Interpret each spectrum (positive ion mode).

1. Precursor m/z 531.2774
60.0450/18% C2H6NO+
70.0655/80% C4H8N+
72.0813/11% C4H10N+
84.0447/10% C4H6NO+
84.0811/9% C5H10N+
86.0966/23% C5H12N+
105.0659/29% C3H9N2O2+
116.0706/9% C5H10NO2+
126.0552/8% C6H8NO2+
127.0868/5% C6H11N2O+
129.1029/7% C6H13N2O+
166.0617/4% C7H8N3O2+
175.0905/7%
181.0609/17% C8H9N2O3+
187.1078/45% C8H15N2O3+
199.0717/7%
203.0853/14% C16H11+
203.1025/86%
216.0983/100% C8H14N3O4+
274.1214/12%
316.1906/5% C19H26NO3+
329.1819/12%
Call: Likely formula C22H38N6O9 ([M+H]+, ion C22H39N6O9+). (p = 0.92). Elutes at 85 s.

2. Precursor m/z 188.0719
55.9350/6%
57.0704/8% C4H9+ (C4H5NO2S lost)
58.9955/14% C2H3S+ (C6H11NO2 lost)
70.0655/6% C4H8N+ (C4H6O2S lost)
81.0701/5% C6H9+ (C2H5NO2S lost)
84.0809/78% C5H10N+ (C3H4O2S lost)
86.0061/9% C3H4NS+ (C5H10O2 lost)
86.0966/11% C5H12N+ (C3H2O2S lost)
86.9901/14% C3H3OS+ (C5H11NO lost)
88.0216/6% C3H6NS+ (C5H8O2 lost)
95.0855/8% C7H11+ (CH3NO2S lost)
105.0005/17% C3H5O2S+ (C5H9N lost)
123.0804/19% C8H11O+ (H3NOS lost)
129.1023/7%
142.0684/48% C7H12NS+ (CH2O2 lost)
143.0718/6%
146.0603/13%
151.0756/5%
163.9401/7%
170.0601/72%
171.0638/9%
188.0734/100% C8H14NO2S+ precursor
Call: Composition C8H14NO2S+; not identified further. May be an in-source fragment. (p = 0.90). Elutes at 91 s.

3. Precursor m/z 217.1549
55.0549/4% C4H7+ (C6H14N2O3 lost)
70.0655/3% C4H8N+ (C6H13NO3 lost)
72.0811/62% C4H10N+ (C6H11NO3 lost)
73.0845/3%
84.0810/6% C5H10N+ (C5H11NO3 lost)
86.0966/100% C5H12N+ (C5H9NO3 lost)
87.0998/7%
104.0708/8% C4H10NO2+ (C6H11NO lost)
116.0709/4% C5H10NO2+ (C5H11NO lost)
118.0863/3% C5H12NO2+ (C5H9NO lost)
120.0807/4% C8H10N+ (C2H11NO3 lost)
122.0194/2%
135.0805/3%
148.0758/4%
153.0910/4%
157.0262/1%
172.0969/2%
172.1337/2%
181.0863/4%
194.9432/9%
200.1280/6%
217.1553/3% C10H21N2O3+ precursor
Call: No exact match. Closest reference: H-Leu-Ile-OH, CCC(C)C(NC(=O)C(N)CC(C)C)C(=O)O ([M+H]+ 245.1860), shifted by -28.0313 (-C2H4). Ion C10H21N2O3+, neutral C10H20N2O3. The formula is firmer than the structure. Elutes at 79 s.

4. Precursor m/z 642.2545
63.0021/2%
64.0008/2%
70.0655/53% C4H8N+
88.0390/2%
110.0714/47% C5H8N3+
116.0706/3%
136.0758/2%
156.0770/100% C6H10N3O2+
162.1029/2%
166.0608/4% C7H8N3O2+
207.1241/9%
235.1191/65%
236.1218/9%
247.1074/5% C13H15N2O3+
253.1294/58%
254.1324/3%
334.3293/2%
429.3275/3%
642.2518/9% C29H36N7O10+ precursor
Call: Composition C29H36N7O10+; not identified further. (p = 0.98). Elutes at 79 s.

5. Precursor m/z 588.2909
70.0655/63% C4H8N+
72.0812/3%
74.0604/11% C3H8NO+
84.0447/3%
84.0811/6% C5H10N+
86.0964/13% C5H12N+
102.0551/2%
110.0712/2%
116.0706/2%
129.0657/3%
171.1136/3%
197.1282/4%
199.1070/3%
215.1395/18% C10H19N2O3+
225.1236/2%
243.1341/3%
245.1132/100% C10H17N2O5+
246.1151/10%
273.0844/2%
326.1706/2%
327.1707/2%
346.1594/12%
Call: Likely formula C25H41N5O11 ([M+H]+, ion C25H42N5O11+). (p = 0.97). Elutes at 86 s.
Possible structures for C25H41N5O11 [M+H]+ (probability): CCC(C)C(NC(=O)C(N)CCC(=O)O)C(=O)NC(C(=O)N1CCCC1C(=O)NC(CCC(=O)O)C(=O)O)C(C)O (in silico) 0.14 | CC(C)CC(NC(=O)C(N)CCC(=O)O)C(=O)NC(C(=O)N1CCCC1C(=O)NC(CCC(=O)O)C(=O)O)C(C)O (in silico) 0.04 | other 0.82

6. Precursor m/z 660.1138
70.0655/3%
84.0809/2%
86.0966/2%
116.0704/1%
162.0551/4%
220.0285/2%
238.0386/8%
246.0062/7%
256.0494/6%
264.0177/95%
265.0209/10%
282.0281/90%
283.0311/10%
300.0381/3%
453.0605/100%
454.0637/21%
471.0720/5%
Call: Unknown. Elutes at 95 s.

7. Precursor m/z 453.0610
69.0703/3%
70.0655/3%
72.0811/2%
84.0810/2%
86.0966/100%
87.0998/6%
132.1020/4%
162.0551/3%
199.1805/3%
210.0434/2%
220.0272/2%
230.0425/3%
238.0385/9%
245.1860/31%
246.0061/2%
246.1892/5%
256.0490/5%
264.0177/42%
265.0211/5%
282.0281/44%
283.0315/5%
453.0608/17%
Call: Unknown. Elutes at 94 s.

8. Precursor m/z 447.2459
70.0655/4% C4H8N+
72.0811/68% C4H10N+
84.0446/6% C4H6NO+
84.0810/4%
86.0966/100% C5H12N+
87.0999/4%
102.0550/15% C4H8NO2+
106.0501/7% C3H8NO3+
129.0657/3%
159.0922/3%
183.1127/3%
187.0714/3%
197.1285/6% C10H17N2O2+
201.1233/56% C9H17N2O3+
202.1266/5%
215.1385/6% C10H19N2O3+
219.1342/40% C9H19N2O4+
220.1372/4%
229.1184/72% C10H17N2O4+
230.1216/8%
243.1331/3%
342.2023/6% C16H28N3O5+ (C3H7NO3 lost)
Call: Likely formula C19H34N4O8 ([M+H]+, ion C19H35N4O8+). (p = 1.00). Elutes at 79 s.
Possible structures for C19H34N4O8 [M+H]+ (probability): CCC(C)C(NC(=O)C(CCC(=O)O)NC(=O)C(N)C(C)C)C(=O)NC(CO)C(=O)O (in silico) 0.16 | other 0.84

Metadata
Source: Mus musculus
Acquired on: Q Exactive
Preparation in this study: C18 reversed-phase UHPLC with Thermo Q Exactive, positive polarity LC-MS/MS.
Study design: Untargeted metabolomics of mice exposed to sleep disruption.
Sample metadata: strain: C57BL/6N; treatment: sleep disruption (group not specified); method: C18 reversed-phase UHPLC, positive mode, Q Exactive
Project: ONR MouseStudy
